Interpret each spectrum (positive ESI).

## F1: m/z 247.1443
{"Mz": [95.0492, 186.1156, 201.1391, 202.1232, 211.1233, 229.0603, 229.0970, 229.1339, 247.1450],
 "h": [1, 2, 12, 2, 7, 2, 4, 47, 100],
 "label": ["", "", "C13H17N2+", "C13H16NO+", "C14H15N2+", "", "", "C14H17N2O+", "C14H19N2O2+ (precursor)"]}
What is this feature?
The ion is C14H19N2O2+. tR 202 s.

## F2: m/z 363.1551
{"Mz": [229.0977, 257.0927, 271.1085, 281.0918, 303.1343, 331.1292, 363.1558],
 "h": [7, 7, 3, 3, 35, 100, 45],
 "label": ["C13H13N2O2+", "C14H13N2O3+", "", "", "C16H19N2O4+", "C17H19N2O5+", "C18H23N2O6+ (precursor)"]}
What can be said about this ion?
Ion C18H23N2O6+, likely [M+H]+ of C18H22N2O6; structure open. tR 206 s.

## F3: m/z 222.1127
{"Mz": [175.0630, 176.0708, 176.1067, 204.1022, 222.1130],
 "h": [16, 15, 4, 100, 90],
 "label": ["C10H9NO2+•", "C10H10NO2+", "C11H14NO+", "C12H14NO2+", "C12H16NO3+ (precursor)"]}
What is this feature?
Ion C12H16NO3+, likely [M+H]+ of C12H15NO3; structure open. tR 203 s.

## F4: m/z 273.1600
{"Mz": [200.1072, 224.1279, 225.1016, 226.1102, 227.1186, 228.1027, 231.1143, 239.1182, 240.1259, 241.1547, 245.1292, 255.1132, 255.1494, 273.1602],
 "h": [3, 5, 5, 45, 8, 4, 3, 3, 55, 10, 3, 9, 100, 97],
 "label": ["", "", "C14H13N2O+", "C14H14N2O+•", "C14H15N2O+", "", "", "", "C15H16N2O+•", "", "", "", "C16H19N2O+", "C16H21N2O2+ (precursor)"]}
Which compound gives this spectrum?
Ion C16H21N2O2+, likely [M+H]+ of C16H20N2O2; structure open. tR 198 s.

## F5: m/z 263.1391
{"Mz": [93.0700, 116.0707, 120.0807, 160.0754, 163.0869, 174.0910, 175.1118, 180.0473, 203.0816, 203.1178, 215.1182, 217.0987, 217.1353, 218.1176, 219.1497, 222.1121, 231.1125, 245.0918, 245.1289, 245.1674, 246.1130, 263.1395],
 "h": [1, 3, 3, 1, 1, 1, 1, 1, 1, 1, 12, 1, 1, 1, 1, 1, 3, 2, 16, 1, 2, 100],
 "label": ["C7H9+", "C5H10NO2+", "C8H10N+", "C10H10NO+", "C9H11N2O+", "C11H12NO+", "C12H15O+", "", "C11H11N2O2+", "C12H15N2O+", "C13H15N2O+", "", "", "C13H16NO2+", "C13H19N2O+", "C12H16NO3+", "C13H15N2O2+", "", "C14H17N2O2+", "", "C14H16NO3+", "C14H19N2O3+ (precursor)"]}
What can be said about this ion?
The ion is C14H19N2O3+. tR 203 s.

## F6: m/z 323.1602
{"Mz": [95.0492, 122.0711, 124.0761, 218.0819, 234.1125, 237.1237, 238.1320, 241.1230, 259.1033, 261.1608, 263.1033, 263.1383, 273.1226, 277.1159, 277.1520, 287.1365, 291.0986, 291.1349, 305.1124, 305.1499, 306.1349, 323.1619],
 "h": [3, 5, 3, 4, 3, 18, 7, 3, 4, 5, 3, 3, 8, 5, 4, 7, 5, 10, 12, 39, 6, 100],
 "label": ["C6H7O+", "", "C7H10NO+", "C12H12NO3+", "C13H16NO3+", "C12H17N2O3+", "C12H18N2O3+•", "", "", "C15H21N2O2+", "C13H15N2O4+", "C14H19N2O3+", "C15H17N2O3+", "", "", "", "", "C15H19N2O4+", "", "C16H21N2O4+", "", "C16H23N2O5+ (precursor)"]}
Identity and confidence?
The ion is C16H23N2O5+. tR 207 s.

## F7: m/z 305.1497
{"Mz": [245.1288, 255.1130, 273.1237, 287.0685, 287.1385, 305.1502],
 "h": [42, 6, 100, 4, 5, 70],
 "label": ["C14H17N2O2+", "C15H15N2O2+", "C15H17N2O3+", "", "C16H19N2O3+", "C16H21N2O4+ (precursor)"]}
Best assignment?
The ion is C16H21N2O4+. tR 200 s.

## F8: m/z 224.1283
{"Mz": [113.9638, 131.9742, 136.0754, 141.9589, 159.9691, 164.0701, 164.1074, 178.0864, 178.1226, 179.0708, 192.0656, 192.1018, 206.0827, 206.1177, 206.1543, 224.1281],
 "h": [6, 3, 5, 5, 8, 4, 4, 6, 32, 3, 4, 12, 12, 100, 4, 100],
 "label": ["", "", "C8H10NO+", "", "", "", "", "C10H12NO2+", "C11H16NO+", "", "", "C11H14NO2+", "", "C12H16NO2+", "", "C12H18NO3+ (precursor)"]}
What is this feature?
The ion is C12H18NO3+. tR 197 s.

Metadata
Source given for the study: environmental samples
Instrument: Q Exactive
Run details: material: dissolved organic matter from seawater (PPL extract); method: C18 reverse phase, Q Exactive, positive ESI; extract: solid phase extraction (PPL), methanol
Dataset: Lab ETNP 2017 and 2018
